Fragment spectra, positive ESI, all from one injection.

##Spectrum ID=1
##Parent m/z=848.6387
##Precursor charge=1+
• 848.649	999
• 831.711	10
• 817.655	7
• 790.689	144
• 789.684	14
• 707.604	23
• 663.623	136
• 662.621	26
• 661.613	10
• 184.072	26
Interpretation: Lipid: PS 40:0 (C46H90NO10P, [M+H]+). RT = 7.9 min.
Peak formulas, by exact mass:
  m/z 661.613 C43H81O4+
  m/z 662.621 C39H85NO4P+

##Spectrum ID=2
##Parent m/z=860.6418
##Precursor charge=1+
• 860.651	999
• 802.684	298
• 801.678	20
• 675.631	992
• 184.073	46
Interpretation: phosphatidylserine; PS 41:1; C47H90NO10P; [M+H]+. RT = 7.9 min.
Peak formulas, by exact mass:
  m/z 675.631 C44H83O4+

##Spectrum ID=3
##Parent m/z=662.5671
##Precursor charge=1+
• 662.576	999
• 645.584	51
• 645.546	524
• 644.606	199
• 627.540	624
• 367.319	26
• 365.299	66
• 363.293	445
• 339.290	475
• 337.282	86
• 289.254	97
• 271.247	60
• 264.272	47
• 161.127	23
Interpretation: Composition C41H76NO5+; not identified further. Confidence 0.99. RT = 7.8 min.
Peak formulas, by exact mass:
  m/z 289.254 C20H33O+
  m/z 339.290 C21H39O3+
  m/z 367.319 C23H43O3+
  m/z 627.540 C41H71O4+
  m/z 645.546 C41H73O5+
  m/z 662.576 C41H76NO5+ precursor

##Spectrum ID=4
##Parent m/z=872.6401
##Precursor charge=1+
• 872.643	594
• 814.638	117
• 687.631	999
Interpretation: Composition C48H91NO10P+; not identified further. Class: Glycerophospholipids. Confidence 1.00. RT = 7.5 min.
Peak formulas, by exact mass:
  m/z 687.631 C45H83O4+
  m/z 872.643 C48H91NO10P+ precursor

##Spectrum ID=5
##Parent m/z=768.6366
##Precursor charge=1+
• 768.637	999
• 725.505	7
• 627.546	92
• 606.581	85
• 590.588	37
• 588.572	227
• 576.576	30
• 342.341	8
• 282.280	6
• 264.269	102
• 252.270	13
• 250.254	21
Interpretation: [M+H]+ of HexCer 18:1;O2/21:1, C45H85NO8 (rule-based lipid annotation). RT = 7.5 min.
Peak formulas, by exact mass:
  m/z 250.254 C17H32N+
  m/z 252.270 C17H34N+
  m/z 264.269 C18H34N+
  m/z 576.576 C38H74NO2+
  m/z 588.572 C39H74NO2+
  m/z 590.588 C39H76NO2+
  m/z 606.581 C39H76NO3+
  m/z 768.637 C45H86NO8+ precursor

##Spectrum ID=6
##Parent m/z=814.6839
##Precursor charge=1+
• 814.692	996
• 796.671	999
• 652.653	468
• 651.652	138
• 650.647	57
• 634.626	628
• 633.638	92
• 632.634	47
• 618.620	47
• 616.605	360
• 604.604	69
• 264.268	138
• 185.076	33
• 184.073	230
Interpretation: C47H92NO9+ fits the precursor and fragments; [M+H]+ of C47H91NO9. Structure not assigned. RT = 8.0 min.
Peak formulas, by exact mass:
  m/z 264.268 C18H34N+
  m/z 604.604 C40H78NO2+
  m/z 616.605 C41H78NO2+
  m/z 618.620 C41H80NO2+
  m/z 632.634 C42H82NO2+
  m/z 633.638 C46H81+
  m/z 650.647 C42H84NO3+
  m/z 796.671 C47H90NO8+

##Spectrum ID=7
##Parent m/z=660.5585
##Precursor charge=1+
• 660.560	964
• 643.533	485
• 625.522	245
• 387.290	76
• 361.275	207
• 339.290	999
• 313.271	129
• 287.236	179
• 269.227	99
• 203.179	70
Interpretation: [M+NH4]+ of DG 38:5, C41H70O5 (rule-based lipid annotation). RT = 7.6 min.
Peak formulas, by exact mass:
  m/z 203.179 C15H23+
  m/z 269.227 C20H29+
  m/z 287.236 C20H31O+
  m/z 313.271 C19H37O3+
  m/z 339.290 C21H39O3+
  m/z 361.275 C23H37O3+
  m/z 387.290 C25H39O3+
  m/z 625.522 C41H69O4+
  m/z 643.533 C41H71O5+
  m/z 660.560 C41H74NO5+ precursor

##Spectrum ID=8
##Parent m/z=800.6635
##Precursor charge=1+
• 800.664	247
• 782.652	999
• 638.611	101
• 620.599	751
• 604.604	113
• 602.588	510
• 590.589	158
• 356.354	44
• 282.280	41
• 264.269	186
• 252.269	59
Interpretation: Composition C46H90NO9+; not identified further. Confidence 1.00. RT = 7.7 min.
Peak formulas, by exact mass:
  m/z 252.269 C17H34N+
  m/z 264.269 C18H34N+
  m/z 282.280 C18H36NO+
  m/z 356.354 C22H46NO2+
  m/z 590.589 C39H76NO2+
  m/z 602.588 C40H76NO2+
  m/z 604.604 C40H78NO2+
  m/z 620.599 C40H78NO3+
  m/z 638.611 C40H80NO4+
  m/z 782.652 C46H88NO8+
  m/z 800.664 C46H90NO9+ precursor

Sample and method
Sample origin: Mus musculus
Time: 24 weeks of age
Treatment: high-fat diet plus streptozotocin
Strain: C57BL/6
Material: dorsal root ganglia
Project: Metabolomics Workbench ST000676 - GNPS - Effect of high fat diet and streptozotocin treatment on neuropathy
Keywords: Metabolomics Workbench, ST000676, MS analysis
